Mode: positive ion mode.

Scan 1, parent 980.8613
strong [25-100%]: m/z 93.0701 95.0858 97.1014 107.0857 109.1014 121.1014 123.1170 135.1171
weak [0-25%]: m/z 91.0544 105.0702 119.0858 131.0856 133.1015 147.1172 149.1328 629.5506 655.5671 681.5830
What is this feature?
triacylglycerol; TG 60:6; C63H110O6; [M+NH4]+. RT = 71.5 min

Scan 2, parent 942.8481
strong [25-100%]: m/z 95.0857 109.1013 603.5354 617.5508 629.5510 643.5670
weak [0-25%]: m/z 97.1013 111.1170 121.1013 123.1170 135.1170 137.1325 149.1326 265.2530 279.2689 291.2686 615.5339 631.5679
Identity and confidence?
triacylglycerol; TG 57:4; C60H108O6; [M+NH4]+. Only the total of carbons and double bonds is known. RT = 71.6 min

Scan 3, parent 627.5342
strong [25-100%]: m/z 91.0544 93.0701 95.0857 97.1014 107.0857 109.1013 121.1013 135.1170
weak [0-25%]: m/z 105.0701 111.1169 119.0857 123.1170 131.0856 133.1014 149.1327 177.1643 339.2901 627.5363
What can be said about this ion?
Ion C41H71O4+, likely [M+H-H2O]+ of C41H72O5; structure open. Class: Glycerolipids. RT = 71.7 min

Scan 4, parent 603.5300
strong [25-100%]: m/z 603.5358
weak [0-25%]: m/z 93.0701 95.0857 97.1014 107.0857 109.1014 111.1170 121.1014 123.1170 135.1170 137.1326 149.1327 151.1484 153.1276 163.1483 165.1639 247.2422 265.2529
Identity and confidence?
Ion C39H71O4+, likely [M+H-H2O]+ of C39H72O5; structure open. Class: Glycerolipids. RT = 71.8 min

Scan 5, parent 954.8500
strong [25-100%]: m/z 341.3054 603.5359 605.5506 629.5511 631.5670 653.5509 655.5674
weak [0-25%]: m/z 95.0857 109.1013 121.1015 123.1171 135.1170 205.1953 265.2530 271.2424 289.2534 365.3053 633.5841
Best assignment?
[M+NH4]+ of TG 58:5, C61H108O6 (rule-based lipid annotation). RT = 71.9 min

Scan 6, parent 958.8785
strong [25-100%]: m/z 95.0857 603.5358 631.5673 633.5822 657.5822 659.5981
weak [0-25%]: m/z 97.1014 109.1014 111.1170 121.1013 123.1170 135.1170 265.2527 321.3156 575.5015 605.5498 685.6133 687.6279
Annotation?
Level 3: TG 58:3 | C61H112O6 | [M+NH4]+. RT = 72.6 min

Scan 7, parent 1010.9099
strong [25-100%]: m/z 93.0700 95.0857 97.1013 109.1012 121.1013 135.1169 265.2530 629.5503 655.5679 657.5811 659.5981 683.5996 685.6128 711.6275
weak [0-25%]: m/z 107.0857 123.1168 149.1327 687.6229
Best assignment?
Level 3: TG 62:5 | C65H116O6 | [M+NH4]+. Only the total of carbons and double bonds is known. RT = 72.6 min

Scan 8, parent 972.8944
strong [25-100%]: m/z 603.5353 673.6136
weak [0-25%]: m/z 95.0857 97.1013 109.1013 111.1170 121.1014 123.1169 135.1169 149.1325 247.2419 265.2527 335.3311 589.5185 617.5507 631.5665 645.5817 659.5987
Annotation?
[M+NH4]+ of TG 59:3, C62H114O6 (rule-based lipid annotation). RT = 72.7 min

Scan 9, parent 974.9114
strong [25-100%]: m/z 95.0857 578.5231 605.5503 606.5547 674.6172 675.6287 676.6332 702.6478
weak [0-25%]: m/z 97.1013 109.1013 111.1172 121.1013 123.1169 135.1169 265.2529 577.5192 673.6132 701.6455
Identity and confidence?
Level 3: TG 59:2 | C62H116O6 | [M+NH4]+. RT = 73.2 min

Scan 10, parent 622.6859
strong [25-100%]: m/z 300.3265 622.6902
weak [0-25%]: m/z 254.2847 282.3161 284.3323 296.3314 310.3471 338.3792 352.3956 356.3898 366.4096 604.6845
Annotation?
Ion formula probably C42H88NO+. RT = 73.5 min

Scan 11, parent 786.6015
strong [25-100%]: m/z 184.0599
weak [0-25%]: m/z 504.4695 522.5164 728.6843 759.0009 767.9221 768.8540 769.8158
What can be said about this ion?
Ion formula C44H85NO8P+; adduct and structure open. Class: Glycerophospholipids. RT = 73.6 min

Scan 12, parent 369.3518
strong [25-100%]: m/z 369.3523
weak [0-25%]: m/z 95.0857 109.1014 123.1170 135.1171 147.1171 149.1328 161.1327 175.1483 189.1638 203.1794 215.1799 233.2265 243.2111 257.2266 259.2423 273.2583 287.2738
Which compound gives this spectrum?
Ion formula C27H45+; adduct and structure open. Class: Steroids and steroid derivatives. RT = 73.9 min

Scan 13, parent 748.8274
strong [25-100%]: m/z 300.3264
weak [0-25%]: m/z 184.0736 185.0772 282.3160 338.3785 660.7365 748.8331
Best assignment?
Level 4: C51H106NO+. RT = 75.7 min

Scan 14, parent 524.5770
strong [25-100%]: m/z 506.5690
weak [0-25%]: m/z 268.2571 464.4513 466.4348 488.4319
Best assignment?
Ion formula C35H74NO+; adduct and structure open. RT = 77.8 min.
Structure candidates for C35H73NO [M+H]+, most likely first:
- N-heptadecyl-N-octadecylhydroxylamine, CCCCCCCCCCCCCCCCCCN(O)CCCCCCCCCCCCCCCCC (0.14)
- 18-(heptadecylamino)octadecan-7-ol, CCCCCCCCCCCCCCCCCNCCCCCCCCCCCC(O)CCCCCC (0.05)
- something else (0.81)

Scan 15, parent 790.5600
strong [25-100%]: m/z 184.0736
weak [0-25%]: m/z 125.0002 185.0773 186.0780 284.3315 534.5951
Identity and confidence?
Ion C42H81NO10P+, likely [M+H]+ of C42H80NO10P; structure open. Class: Glycerophospholipids. RT = 80.1 min

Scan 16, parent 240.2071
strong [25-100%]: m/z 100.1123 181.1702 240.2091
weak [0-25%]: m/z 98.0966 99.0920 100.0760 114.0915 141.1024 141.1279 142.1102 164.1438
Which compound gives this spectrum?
Formula only (level 4): C13H25N3O, [M+H]+. RT = 84.1 min

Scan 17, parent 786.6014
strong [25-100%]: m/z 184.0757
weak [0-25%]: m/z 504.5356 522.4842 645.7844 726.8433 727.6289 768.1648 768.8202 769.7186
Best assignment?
Ion formula C44H85NO8P+; adduct and structure open. Class: Glycerophospholipids. RT = 86.5 min

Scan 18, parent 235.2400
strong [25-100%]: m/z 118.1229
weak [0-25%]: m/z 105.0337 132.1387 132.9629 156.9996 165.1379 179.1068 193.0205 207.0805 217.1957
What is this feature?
No annotation. RT = 86.9 min

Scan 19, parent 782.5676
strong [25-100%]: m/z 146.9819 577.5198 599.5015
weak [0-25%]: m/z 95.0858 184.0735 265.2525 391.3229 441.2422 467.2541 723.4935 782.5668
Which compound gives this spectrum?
[M+Na]+ of PC 34:1, C42H82NO8P. RT = 88.1 min

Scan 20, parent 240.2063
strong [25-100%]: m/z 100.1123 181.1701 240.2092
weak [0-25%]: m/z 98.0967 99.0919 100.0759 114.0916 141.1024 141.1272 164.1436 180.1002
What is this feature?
Formula C13H25N3O ([M+H]+), rings plus double bonds: 3. No structure assigned. RT = 89.6 min

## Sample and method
Sample origin: Homo sapiens
Instrument: LTQ Orbitrap Velos
Preparation in this study: MPLEx chloroform/methanol extraction of cells; lipid (organic) phase dried and analysed by reversed-phase LC-MS/MS on LTQ Orbitrap Velos, positive mode, HSS T3 column.
Treatment: mock infection
Time: 0 h
Extract: MPLEx chloroform/methanol, lipid phase
Method: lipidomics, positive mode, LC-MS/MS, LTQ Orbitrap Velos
Material: primary human airway epithelial cells
Project: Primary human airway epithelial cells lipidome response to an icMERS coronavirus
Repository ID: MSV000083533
